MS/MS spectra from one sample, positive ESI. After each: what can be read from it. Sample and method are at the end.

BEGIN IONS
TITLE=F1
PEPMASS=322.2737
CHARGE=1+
53.039 83 C4H5+
55.019 64 C3H3O+
55.055 841 C4H7+
57.071 275 C4H9+
57.936 52
58.030 999 C2H4NO+
67.055 810 C5H7+
69.071 513 C5H9+
71.086 489 C5H11+
73.029 53 C3H5O2+
79.055 625 C6H7+
81.071 725 C6H9+
91.055 436 C7H7+
93.070 409 C7H9+
95.050 244 C6H7O+
95.086 451 C7H11+
97.065 126 C6H9O+
97.102 66 C7H13+
105.070 256 C8H9+
107.086 290 C8H11+
109.065 388 C7H9O+
109.101 105 C8H13+
119.086 248 C9H11+
123.080 61 C8H11O+
137.096 60 C9H13O+
142.123 68 C8H16NO+
147.116 64
149.133 69 C11H17+
165.128 230 C11H17O+
168.138 102 C10H18NO+
198.150 64 C11H20NO2+
224.201 236 C14H26NO+ loss of C6H10O
291.231 820
322.273 125 C20H36NO2+ precursor
END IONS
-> Likely formula C20H35NO2 ([M+H]+, ion C20H36NO2+). (p = 0.91). It comes off at 611 s. Collision energy 60.
Structure candidates for C20H35NO2 [M+H]+, most likely first: CCCCCc1cc(C)c(CCCCCCCCC(=O)NC)o1 (in silico) 11%; something else 89%

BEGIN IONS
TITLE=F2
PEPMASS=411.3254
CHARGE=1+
55.055 717 C4H7+
57.071 299 C4H9+
59.050 96 C3H7O+
67.055 965 C5H7+
69.071 521 C5H9+
79.055 736 C6H7+
81.070 984 C6H9+
83.086 302 C6H11+
89.060 270
91.055 885 C7H7+
93.070 834 C7H9+
95.050 182 C6H7O+
95.086 867 C7H11+
97.065 214 C6H9O+
105.070 999 C8H9+
107.086 690 C8H11+
109.065 109 C7H9O+
109.102 428 C8H13+
117.070 253 C9H9+
119.086 653 C9H11+
121.102 368 C9H13+
129.070 99 C10H9+
131.086 370 C10H11+
133.101 387 C10H13+
135.117 385 C10H15+
143.085 104 C11H11+
145.101 362 C11H13+
147.117 232 C11H15+
149.132 105 C11H17+
159.117 289 C12H15+
161.132 236 C12H17+
171.117 165
173.132 227 C13H17+
187.148 97 C14H19+
215.180 201 C16H23+
411.325 685 C28H43O2+ precursor
END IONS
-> Composition C28H43O2+; not identified further. (p = 0.99). It comes off at 583 s. Collision energy 60.

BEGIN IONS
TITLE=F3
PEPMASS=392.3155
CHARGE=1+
57.071 57 C4H9+
105.070 66 C8H9+
107.049 999 C7H7O+
133.065 77 C9H9O+
168.102 129 C9H14NO2+
END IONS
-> Likely formula C24H41NO3 ([M+H]+, ion C24H42NO3+). Class: Benzene and substituted derivatives. (p = 0.97). It comes off at 555 s. Collision energy 60.
Structure candidates for C24H41NO3 [M+H]+, most likely first: CCCCCCCCCCCCCCC(=O)NC(CO)Cc1ccc(O)cc1 (in silico) 16%; something else 84%

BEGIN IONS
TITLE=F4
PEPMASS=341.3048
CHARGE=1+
53.039 41 C4H5+
55.055 702 C4H7+
57.034 286 C3H5O+
57.071 279 C4H9+
65.040 51 C5H5+
67.055 999 C5H7+
69.071 299 C5H9+
75.045 145 C3H7O2+
79.055 191 C6H7+
81.071 910 C6H9+
83.086 294 C6H11+
93.070 47 C7H9+
95.086 772 C7H11+
97.102 163 C7H13+
99.081 40 C6H11O+
109.102 311 C8H13+
123.116 47 C9H15+
END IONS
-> Composition C21H41O3+; not identified further. (p = 1.00). It comes off at 585 s. Collision energy 60.

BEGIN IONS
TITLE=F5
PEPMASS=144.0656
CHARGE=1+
55.019 69 C3H3O+ loss of C3H7NO2
56.050 999 C3H6N+ loss of C3H4O3
56.966 98
61.929 105
62.930 759
69.034 532 C4H5O+ loss of C2H5NO2
74.061 219 C3H8NO+ loss of C3H2O2
98.061 161 C5H8NO+ loss of CH2O2
120.965 71
121.966 503
126.055 710 C6H8NO2+ loss of H2O
144.066 359 C6H10NO3+ precursor
END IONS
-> Composition C6H10NO3+; not identified further. (p = 0.97). It comes off at 494 s. Collision energy 60.

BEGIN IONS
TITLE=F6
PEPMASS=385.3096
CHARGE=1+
55.055 449 C4H7+
57.071 50 C4H9+
67.055 396 C5H7+
69.071 245 C5H9+
79.055 529 C6H7+
81.071 818 C6H9+
83.050 81 C5H7O+
91.055 252 C7H7+
93.070 295 C7H9+
95.050 73 C6H7O+
95.086 418 C7H11+
97.065 925 C6H9O+
103.106 48
105.071 404 C8H9+
107.086 288 C8H11+
109.065 999 C7H9O+
109.102 107 C8H13+
119.086 249 C9H11+
121.101 179 C9H13+
123.081 68 C8H11O+
131.085 83 C10H11+
133.101 216 C10H13+
134.034 43
135.117 196 C10H15+
145.101 75 C11H13+
147.117 111 C11H15+
149.132 83 C11H17+
157.100 49
159.117 89 C12H15+
161.133 57 C12H17+
195.051 48
277.039 51
347.025 65
END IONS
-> Likely formula C26H40O2 ([M+H]+, ion C26H41O2+). Class: Steroids and steroid derivatives. (p = 0.93). It comes off at 572 s. Collision energy 60.
Structure candidates for C26H40O2 [M+H]+, most likely first: CC(C=CC(C)(C)O)C1CCC2C3CCC4=CC(=O)CCC4(C)C3CCC12C 10%; something else 90%

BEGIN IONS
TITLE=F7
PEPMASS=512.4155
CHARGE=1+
55.055 84 C4H7+
57.071 872 C4H9+
69.071 70 C5H9+
70.066 135
71.086 419 C5H11+
73.029 118 C3H5O2+
73.066 91 C4H9O+
85.102 268 C6H13+
87.045 68 C4H7O2+
88.076 43
89.060 999 C4H9O2+
102.092 67
133.086 354 C6H13O3+
177.112 80
256.264 324 C16H34NO+
283.263 267
END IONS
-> Composition C26H58NO8+; not identified further. (p = 1.00). It comes off at 605 s. Collision energy 60.

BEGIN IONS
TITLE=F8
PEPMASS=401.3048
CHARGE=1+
55.055 435 C4H7+
67.055 645 C5H7+
69.071 435 C5H9+
79.055 476 C6H7+
81.070 870 C6H9+
83.086 126 C6H11+
85.065 101 C5H9O+
91.055 920 C7H7+
93.070 613 C7H9+
95.050 146 C6H7O+
95.086 884 C7H11+
101.060 99 C5H9O2+
105.070 999 C8H9+
106.066 93
107.086 478 C8H11+
109.102 341 C8H13+
117.070 195 C9H9+
119.086 767 C9H11+
121.101 364 C9H13+
128.062 124 C10H8+•
129.069 109 C10H9+
131.086 345 C10H11+
133.101 564 C10H13+
135.117 134 C10H15+
142.078 116 C11H10+•
143.085 191 C11H11+
145.101 397 C11H13+
147.117 175 C11H15+
159.117 192 C12H15+
173.132 107 C13H17+
175.149 104 C13H19+
187.148 138 C14H19+
199.147 136
227.181 112 C17H23+
261.182 101
383.294 518
END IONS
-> Composition C26H41O3+; not identified further. (p = 0.99). It comes off at 533 s. Collision energy 60.

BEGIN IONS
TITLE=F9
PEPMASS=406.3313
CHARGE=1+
57.071 54 C4H9+
105.070 70 C8H9+
107.049 999 C7H7O+
133.065 79 C9H9O+
168.102 155 C9H14NO2+
END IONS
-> Likely formula C25H43NO3 ([M+H]+, ion C25H44NO3+). Class: Benzene and substituted derivatives. (p = 0.97). It comes off at 594 s. Collision energy 60.
Structure candidates for C25H43NO3 [M+H]+, most likely first: CCCCCCCCCCCCCCCC(=O)NC(CO)Cc1ccc(O)cc1 (in silico) 17%; something else 83%

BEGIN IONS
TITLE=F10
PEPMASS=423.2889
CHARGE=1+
53.039 125 C4H5+
55.055 504 C4H7+
67.055 891 C5H7+
69.071 343 C5H9+
79.055 564 C6H7+
81.070 999 C6H9+
83.086 111 C6H11+
91.055 844 C7H7+
93.070 734 C7H9+
95.050 143 C6H7O+
95.086 816 C7H11+
97.065 118 C6H9O+
99.081 326 C6H11O+
105.070 808 C8H9+
107.086 734 C8H11+
109.101 779 C8H13+
117.070 229 C9H9+
119.086 538 C9H11+
121.101 438 C9H13+
129.070 109 C10H9+
131.085 233
133.101 337 C10H13+
135.117 270 C10H15+
143.086 132 C11H11+
145.101 288 C11H13+
147.117 245 C11H15+
155.085 140 C12H11+
157.101 217 C12H13+
159.116 267
171.117 125 C13H15+
181.101 214
209.132 231
211.148 128
253.158 262
268.182 515
423.288 396 C28H39O3+ precursor
END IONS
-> Composition C28H39O3+; not identified further. (p = 0.96). It comes off at 603 s. Collision energy 60.

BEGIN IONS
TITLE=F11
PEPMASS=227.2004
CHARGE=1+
55.019 43 C3H3O+
55.055 999 C4H7+
57.071 400 C4H9+
67.055 234 C5H7+
69.071 801 C5H9+
71.086 115 C5H11+
79.055 208 C6H7+
81.071 246 C6H9+
83.086 273 C6H11+
91.055 122 C7H7+
93.070 225 C7H9+
95.050 42 C6H7O+
95.086 202 C7H11+
97.065 156 C6H9O+
97.102 144 C7H13+
107.086 126 C8H11+
109.101 104 C8H13+
111.081 75 C7H11O+
118.968 86
121.101 101 C9H13+
135.117 132
149.132 86 C11H17+ loss of C3H10O2
191.179 153
END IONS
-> Composition C14H27O2+; not identified further. Class: Fatty Acyls. (p = 1.00). It comes off at 562 s. Collision energy 60.

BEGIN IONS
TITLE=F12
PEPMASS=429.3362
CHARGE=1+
55.055 483 C4H7+
57.071 339 C4H9+
67.055 659 C5H7+
69.071 507 C5H9+
79.055 612 C6H7+
81.071 667 C6H9+
91.055 999 C7H7+
93.070 568 C7H9+
95.050 266 C6H7O+
95.086 430 C7H11+
105.070 933 C8H9+
107.086 499 C8H11+
109.101 325 C8H13+
115.054 180
117.070 355 C9H9+
119.086 422 C9H11+
121.065 365 C8H9O+
121.101 180 C9H13+
128.062 178
129.070 329 C10H9+
130.078 206
131.085 355 C10H11+
141.070 187
143.085 211 C11H11+
145.101 620 C11H13+
149.096 299
157.101 179 C12H13+
159.080 414
159.117 200 C12H15+
173.096 461 C12H13O+
215.143 264
275.164 221
285.218 274
299.200 229
411.325 390
429.335 712 C28H45O3+ precursor
END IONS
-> Level 3: C28H44O3 | [M+H]+ | Ergosterol peroxide or isomer | CC(C=CC(C)C1CCC2C1(C)CCC1C23C=CC2(CC(O)CCC12C)OO3)C(C)C. (Steroids and steroid derivatives). It comes off at 596 s. Collision energy 60.

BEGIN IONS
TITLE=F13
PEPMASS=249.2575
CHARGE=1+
53.040 52 C4H5+
55.055 457 C4H7+
57.071 84 C4H9+
65.039 48 C5H5+
67.055 999 C5H7+
69.071 194 C5H9+
79.055 215 C6H7+
81.071 739 C6H9+
83.086 100 C6H11+
91.055 41
93.070 80 C7H9+
95.086 768 C7H11+
97.102 80 C7H13+
109.101 211 C8H13+
123.117 46 C9H15+
END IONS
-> Composition C18H33+; not identified further. (p = 1.00). It comes off at 588 s. Collision energy 60.

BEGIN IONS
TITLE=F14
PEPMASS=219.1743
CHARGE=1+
55.055 99 C4H7+
57.071 471 C4H9+
58.066 305
67.055 117 C5H7+
79.055 122 C6H7+
81.071 100 C6H9+
91.055 298 C7H7+
93.070 90 C7H9+
95.049 70 C6H7O+
95.086 66 C7H11+
96.897 115
98.097 66
105.070 466 C8H9+
107.086 117 C8H11+
109.102 83 C8H13+
118.975 67
119.085 266 C9H11+
121.102 87 C9H13+ loss of C6H10O
145.101 83 C11H13+ loss of C4H10O
147.896 70
159.116 75
203.143 95 C14H19O+ loss of CH4
219.174 999 C15H23O+ precursor
END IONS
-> Composition C15H23O+; not identified further. (p = 1.00). It comes off at 529 s. Collision energy 60.
Structure candidates for C15H24O2 [M+H-H2O]+, most likely first: 3,5-Di-tert-butyl-4-hydroxybenzyl alcohol, CC(C)(C)c1cc(CO)cc(C(C)(C)C)c1O 30%; something else 70%

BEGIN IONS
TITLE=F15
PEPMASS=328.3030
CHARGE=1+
53.039 65 C4H5+
55.055 915 C4H7+
57.071 216 C4H9+
58.996 390 C2H3S+
61.011 233 C2H5S+
67.055 999 C5H7+
69.071 537 C5H9+
71.086 54 C5H11+
73.011 101 C3H5S+
75.027 306 C3H7S+
75.899 54
76.934 85
79.055 232 C6H7+
81.071 704 C6H9+
83.086 245 C6H11+
84.962 51
87.027 788 C4H7S+
95.086 444 C7H11+
97.102 107 C7H13+
98.985 117
101.042 542 C5H9S+
109.101 277 C8H13+
111.117 65 C8H15+
118.968 80
268.299 283
311.276 282
328.303 235 C20H42NS+ precursor
END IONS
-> Composition C20H42NS+; not identified further. (p = 0.96). It comes off at 557 s. Collision energy 60.

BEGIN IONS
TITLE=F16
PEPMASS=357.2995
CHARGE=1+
53.039 59 C4H5+
55.055 999 C4H7+
57.034 79 C3H5O+
57.071 244 C4H9+
65.039 60 C5H5+
67.055 845 C5H7+
69.071 653 C5H9+
71.086 91 C5H11+
79.055 592 C6H7+
81.071 671 C6H9+
83.086 333 C6H11+
91.055 199 C7H7+
93.070 504 C7H9+
95.050 88 C6H7O+
95.086 514 C7H11+
97.065 110 C6H9O+
97.102 172 C7H13+
105.070 116 C8H9+
107.086 263 C8H11+
109.102 212 C8H13+
111.117 59 C8H15+
119.086 68 C9H11+
121.101 384 C9H13+
133.101 60 C10H13+
135.117 279 C10H15+
149.132 115 C11H17+
247.241 144
265.252 65
339.289 65
END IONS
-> Lipid MG 18:1 (C21H40O4, [M+H]+); chains and positions are not fixed. (p = 0.95). It comes off at 561 s. Collision energy 60.

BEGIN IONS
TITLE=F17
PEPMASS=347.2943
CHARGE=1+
55.055 93 C4H7+
57.071 53 C4H9+
65.039 48 C5H5+
67.055 114 C5H7+
69.071 52 C5H9+
95.050 100 C6H7O+
123.044 999 C7H7O2+
END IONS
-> Composition C23H39O2+; not identified further. (p = 0.99). It comes off at 572 s. Collision energy 60.
Structure candidates for C23H38O2 [M+H]+, most likely first: 2-heptadecylcyclohexa-2,5-diene-1,4-dione, CCCCCCCCCCCCCCCCCC1=CC(=O)C=CC1=O 28%; 4-[(Z)-heptadec-10-enyl]benzene-1,2-diol, CCCCCCC=CCCCCCCCCCc1ccc(O)c(O)c1 9%; heptadecenylresorcinol, CCCCCCCCCCCCCCCC=Cc1c(O)cccc1O 3%; something else 60%

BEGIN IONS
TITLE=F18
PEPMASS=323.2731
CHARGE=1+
55.055 548 C4H7+
57.071 89 C4H9+
67.055 668 C5H7+
69.071 297 C5H9+
79.055 488 C6H7+
81.070 828 C6H9+
83.086 79 C6H11+
91.055 754 C7H7+
93.070 575 C7H9+
95.050 174
95.086 519 C7H11+
105.070 767 C8H9+
107.086 445 C8H11+
109.101 321 C8H13+
117.070 268 C9H9+
119.086 378 C9H11+
121.101 226 C9H13+
128.062 80
129.070 224 C10H9+
131.085 406 C10H11+
133.101 225 C10H13+
135.117 202 C10H15+
143.085 183 C11H11+
145.101 240 C11H13+
147.117 230 C11H15+
157.101 196 C12H13+
159.117 293 C12H15+
161.133 79 C12H17+
171.116 89
173.132 148 C13H17+
185.132 74 C14H17+
199.149 81 C15H19+
213.164 298 C16H21+
227.179 92
229.196 73 C17H25+ loss of C7H10
323.273 999 C24H35+ precursor
END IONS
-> Composition C24H35+; not identified further. Another ion of the same compound would help confirm this. (p = 0.97). It comes off at 553 s. Collision energy 60.

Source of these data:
Organism: Rattus norvegicus
MS platform: Thermo Q Exactive Orbitrap
Dose: 100 mg/kg body weight
Health: CCl4-induced liver fibrosis
Time: 2 weeks
Material: feces
Sample metadata: sample source: Sily
Study: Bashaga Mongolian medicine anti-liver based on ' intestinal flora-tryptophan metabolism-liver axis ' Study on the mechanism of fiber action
